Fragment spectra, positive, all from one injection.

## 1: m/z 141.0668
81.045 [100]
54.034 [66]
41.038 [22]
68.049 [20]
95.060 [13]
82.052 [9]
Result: C6H9N2O2+; most likely C6H8N2O2 as [M+H]+. No structure assigned. Observed at 12.0 min.
Peak formulas, by exact mass: 41.038 C3H5+ | 54.034 C3H4N+ | 68.049 C4H6N+ | 81.045 C4H5N2+ | 95.060 C5H7N2+
Structure candidates for C6H8N2O2 [M+H]+, most likely first: imidazole propionate, O=C(O)CCc1c[nH]cn1: 0.39 | O=C(O)CC1C=CNC=N1 (in silico): 0.05 | 2-(1,2-dihydropyrazin-2-yl)acetic acid, O=C(O)CC1C=NC=CN1: 0.04 | not listed: 0.52

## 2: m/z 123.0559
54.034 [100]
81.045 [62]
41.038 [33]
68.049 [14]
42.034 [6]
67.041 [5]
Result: The ion is C6H7N2O+. Observed at 12.1 min.
Peak formulas, by exact mass: 41.038 C3H5+ | 42.034 C2H4N+ | 54.034 C3H4N+ | 68.049 C4H6N+ | 81.045 C4H5N2+

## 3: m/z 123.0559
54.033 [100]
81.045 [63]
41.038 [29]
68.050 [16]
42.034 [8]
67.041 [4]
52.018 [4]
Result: C6H7N2O+; most likely C6H6N2O as [M+H]+. No structure assigned. Observed at 12.1 min.
Peak formulas, by exact mass: 41.038 C3H5+ | 42.034 C2H4N+ | 52.018 C3H2N+ | 54.033 C3H4N+ | 68.050 C4H6N+ | 81.045 C4H5N2+
Structure candidates for C6H6N2O [M+H]+, most likely first: 1-pyrimidin-4-ylethanone, CC(=O)c1ccncn1: 0.50 | 2-Acetylpyrazine, CC(=O)c1cnccn1: 0.18 | 6,7-dihydropyrrolo[1,2-c]imidazol-5-one, O=C1CCc2cncn21: 0.05 | not listed: 0.27

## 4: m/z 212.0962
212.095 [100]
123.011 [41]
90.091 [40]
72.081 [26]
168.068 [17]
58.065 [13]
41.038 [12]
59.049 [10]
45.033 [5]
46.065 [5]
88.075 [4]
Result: The ion is C7H18NO4S+. Observed at 12.2 min.
Peak formulas, by exact mass: 41.038 C3H5+ | 45.033 C2H5O+ | 46.065 C2H8N+ | 58.065 C3H8N+ | 59.049 C3H7O+ | 72.081 C4H10N+ | 88.075 C4H10NO+ | 90.091 C4H12NO+ | 123.011 C3H7O3S+ | 168.068 C5H14NO3S+ | 212.095 C7H18NO4S+ precursor

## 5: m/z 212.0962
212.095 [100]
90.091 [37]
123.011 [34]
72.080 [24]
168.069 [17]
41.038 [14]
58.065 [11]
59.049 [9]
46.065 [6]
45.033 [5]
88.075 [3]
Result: The ion is C7H18NO4S+. Observed at 12.2 min.
Peak formulas, by exact mass: 41.038 C3H5+ | 45.033 C2H5O+ | 46.065 C2H8N+ | 58.065 C3H8N+ | 59.049 C3H7O+ | 72.080 C4H10N+ | 88.075 C4H10NO+ | 90.091 C4H12NO+ | 123.011 C3H7O3S+ | 168.069 C5H14NO3S+ | 212.095 C7H18NO4S+ precursor

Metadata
Species: Mus musculus
Mass spectrometer: Agilent 6545 series quadrupole
Preparation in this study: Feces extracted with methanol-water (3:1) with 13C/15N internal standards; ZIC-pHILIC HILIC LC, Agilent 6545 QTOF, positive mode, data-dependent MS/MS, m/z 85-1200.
Time: day 5
Material: feces
Mouse group: C
Strain: C57BL/6
Title: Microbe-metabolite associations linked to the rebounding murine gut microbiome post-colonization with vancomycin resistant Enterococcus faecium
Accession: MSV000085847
